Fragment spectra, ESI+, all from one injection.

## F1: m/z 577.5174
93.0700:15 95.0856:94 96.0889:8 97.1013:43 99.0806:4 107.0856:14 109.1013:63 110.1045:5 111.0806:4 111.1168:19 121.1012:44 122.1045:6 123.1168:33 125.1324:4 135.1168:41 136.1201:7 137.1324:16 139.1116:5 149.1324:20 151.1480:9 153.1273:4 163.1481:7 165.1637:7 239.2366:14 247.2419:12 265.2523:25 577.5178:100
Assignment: Ion formula C37H69O4+; adduct and structure open. Observed at 4202 s.
Peak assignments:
- m/z 577.5178 precursor
- m/z 265.2523 C18H33O+
- m/z 247.2419 C18H31+
- m/z 239.2366 C16H31O+
- m/z 165.1637 C12H21+
- m/z 163.1481 C12H19+
- m/z 153.1273 C10H17O+
- m/z 151.1480 C11H19+
- m/z 149.1324 C11H17+
- m/z 139.1116 C9H15O+
- m/z 137.1324 C10H17+
- m/z 135.1168 C10H15+
- m/z 125.1324 C9H17+
- m/z 123.1168 C9H15+
- m/z 121.1012 C9H13+
- m/z 111.1168 C8H15+
- m/z 111.0806 C7H11O+
- m/z 109.1013 C8H13+
- m/z 107.0856 C8H11+
- m/z 99.0806 C6H11O+
- m/z 97.1013 C7H13+
- m/z 95.0856 C7H11+
- m/z 93.0700 C7H9+

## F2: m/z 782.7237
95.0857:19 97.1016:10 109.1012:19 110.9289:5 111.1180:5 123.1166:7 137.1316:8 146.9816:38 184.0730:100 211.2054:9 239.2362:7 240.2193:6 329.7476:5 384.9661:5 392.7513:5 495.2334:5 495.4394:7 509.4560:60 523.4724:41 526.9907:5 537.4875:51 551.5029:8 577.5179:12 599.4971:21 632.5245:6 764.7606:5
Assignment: Lipid: TG 45:0 (C48H92O6, [M+NH4]+). Observed at 4149 s.
Peak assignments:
- m/z 551.5029 C35H67O4+
- m/z 537.4875 C34H65O4+
- m/z 523.4724 C33H63O4+
- m/z 509.4560 C32H61O4+
- m/z 495.4394 C31H59O4+
- m/z 239.2362 C16H31O+
- m/z 211.2054 C14H27O+
- m/z 137.1316 C10H17+
- m/z 123.1166 C9H15+
- m/z 109.1012 C8H13+
- m/z 97.1016 C7H13+
- m/z 95.0857 C7H11+

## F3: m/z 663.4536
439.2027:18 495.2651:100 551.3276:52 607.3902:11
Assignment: [M+H]+ of Tris(2,4-di-tert-butylphenyl)phosphate (C42H63O4P); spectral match. CC(C)(C)c1ccc(OP(=O)(Oc2ccc(C(C)(C)C)cc2C(C)(C)C)Oc2ccc(C(C)(C)C)cc2C(C)(C)C)c(C(C)(C)C)c1. Observed at 4155 s.
Peak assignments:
- m/z 607.3902 C38H56O4P+ (C4H8 lost)
- m/z 551.3276 C34H48O4P+
- m/z 495.2651 C30H40O4P+
- m/z 439.2027 C26H32O4P+

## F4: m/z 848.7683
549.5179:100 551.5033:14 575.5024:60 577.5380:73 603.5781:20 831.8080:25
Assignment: [M+NH4]+ of TG 50:2, C53H98O6 (rule-based lipid annotation). Observed at 4202 s.
Peak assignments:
- m/z 575.5024 C37H67O4+
- m/z 551.5033 C35H67O4+

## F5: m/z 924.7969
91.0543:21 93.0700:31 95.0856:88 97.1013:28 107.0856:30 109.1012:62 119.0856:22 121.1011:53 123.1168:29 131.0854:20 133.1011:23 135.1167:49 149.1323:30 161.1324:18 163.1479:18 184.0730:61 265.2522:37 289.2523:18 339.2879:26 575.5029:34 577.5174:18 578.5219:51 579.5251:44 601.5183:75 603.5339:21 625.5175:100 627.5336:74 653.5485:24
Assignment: Level 3: TG 56:6 | C59H102O6 | [M+NH4]+. Observed at 4176 s.
Peak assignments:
- m/z 653.5485 C43H73O4+
- m/z 627.5336 C41H71O4+
- m/z 625.5175 C41H69O4+
- m/z 603.5339 C39H71O4+
- m/z 601.5183 C39H69O4+
- m/z 577.5174 C37H69O4+
- m/z 575.5029 C37H67O4+
- m/z 339.2879 C21H39O3+
- m/z 289.2523 C20H33O+
- m/z 265.2522 C18H33O+
- m/z 163.1479 C12H19+
- m/z 161.1324 C12H17+
- m/z 149.1323 C11H17+
- m/z 135.1167 C10H15+
- m/z 133.1011 C10H13+
- m/z 131.0854 C10H11+
- m/z 123.1168 C9H15+
- m/z 121.1011 C9H13+
- m/z 119.0856 C9H11+
- m/z 109.1012 C8H13+
- m/z 107.0856 C8H11+
- m/z 97.1013 C7H13+
- m/z 95.0856 C7H11+
- m/z 93.0700 C7H9+
- m/z 91.0543 C7H7+

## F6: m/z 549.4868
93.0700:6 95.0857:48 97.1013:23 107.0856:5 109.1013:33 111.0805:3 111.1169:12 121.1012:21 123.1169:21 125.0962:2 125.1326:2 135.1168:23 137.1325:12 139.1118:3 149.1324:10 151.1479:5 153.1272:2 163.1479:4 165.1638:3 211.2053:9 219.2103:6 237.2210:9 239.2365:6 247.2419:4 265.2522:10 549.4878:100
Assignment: C35H65O4+; most likely C35H66O5 as [M+H-H2O]+. No structure assigned. Observed at 4198 s.
Peak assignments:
- m/z 549.4878 precursor
- m/z 265.2522 C18H33O+
- m/z 247.2419 C18H31+
- m/z 239.2365 C16H31O+
- m/z 237.2210 C16H29O+
- m/z 219.2103 C16H27+
- m/z 211.2053 C14H27O+
- m/z 165.1638 C12H21+
- m/z 163.1479 C12H19+
- m/z 153.1272 C10H17O+
- m/z 151.1479 C11H19+
- m/z 149.1324 C11H17+
- m/z 139.1118 C9H15O+
- m/z 137.1325 C10H17+
- m/z 135.1168 C10H15+
- m/z 125.1326 C9H17+
- m/z 125.0962 C8H13O+
- m/z 123.1169 C9H15+
- m/z 121.1012 C9H13+
- m/z 111.1169 C8H15+
- m/z 111.0805 C7H11O+
- m/z 109.1013 C8H13+
- m/z 107.0856 C8H11+
- m/z 97.1013 C7H13+
- m/z 95.0857 C7H11+
- m/z 93.0700 C7H9+

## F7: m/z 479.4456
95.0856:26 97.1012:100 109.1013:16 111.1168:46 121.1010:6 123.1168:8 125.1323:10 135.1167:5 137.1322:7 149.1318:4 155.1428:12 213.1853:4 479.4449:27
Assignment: Tentative composition C31H59O3+. Observed at 4172 s.
Peak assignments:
- m/z 479.4449 precursor
- m/z 213.1853 C13H25O2+
- m/z 155.1428 C10H19O+
- m/z 149.1318 C11H17+
- m/z 137.1322 C10H17+
- m/z 135.1167 C10H15+
- m/z 125.1323 C9H17+
- m/z 123.1168 C9H15+
- m/z 121.1010 C9H13+
- m/z 111.1168 C8H15+
- m/z 109.1013 C8H13+
- m/z 97.1012 C7H13+
- m/z 95.0856 C7H11+

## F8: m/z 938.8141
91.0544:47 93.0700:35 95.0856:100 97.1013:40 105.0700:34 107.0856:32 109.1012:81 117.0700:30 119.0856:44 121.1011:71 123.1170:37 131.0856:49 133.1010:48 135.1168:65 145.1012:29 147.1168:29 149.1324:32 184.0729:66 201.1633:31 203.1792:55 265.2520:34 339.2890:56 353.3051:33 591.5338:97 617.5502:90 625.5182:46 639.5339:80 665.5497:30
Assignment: Lipid: TG 57:6 (C60H104O6, [M+NH4]+). Observed at 4216 s.
Peak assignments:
- m/z 665.5497 C44H73O4+
- m/z 639.5339 C42H71O4+
- m/z 625.5182 C41H69O4+
- m/z 617.5502 C40H73O4+
- m/z 591.5338 C38H71O4+
- m/z 353.3051 C22H41O3+
- m/z 339.2890 C21H39O3+
- m/z 265.2520 C18H33O+
- m/z 203.1792 C15H23+
- m/z 201.1633 C15H21+
- m/z 149.1324 C11H17+
- m/z 147.1168 C11H15+
- m/z 145.1012 C11H13+
- m/z 135.1168 C10H15+
- m/z 133.1010 C10H13+
- m/z 131.0856 C10H11+
- m/z 123.1170 C9H15+
- m/z 121.1011 C9H13+
- m/z 119.0856 C9H11+
- m/z 117.0700 C9H9+
- m/z 109.1012 C8H13+
- m/z 107.0856 C8H11+
- m/z 105.0700 C8H9+
- m/z 97.1013 C7H13+
- m/z 95.0856 C7H11+
- m/z 93.0700 C7H9+
- m/z 91.0544 C7H7+

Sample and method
Species: Homo sapiens
Mass spectrometer: LTQ Orbitrap Velos
Preparation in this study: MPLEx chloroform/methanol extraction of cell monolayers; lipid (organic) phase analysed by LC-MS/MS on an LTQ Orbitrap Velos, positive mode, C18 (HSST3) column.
Run details: material: cultured lung cells, lipid extract; time: 36 h; method: lipidomics LC-MS/MS, positive mode, C18 column, LTQ Orbitrap Velos; treatment: mock infection; extract: MPLEx chloroform/methanol, organic phase (lipids); strain: Calu-3
Dataset: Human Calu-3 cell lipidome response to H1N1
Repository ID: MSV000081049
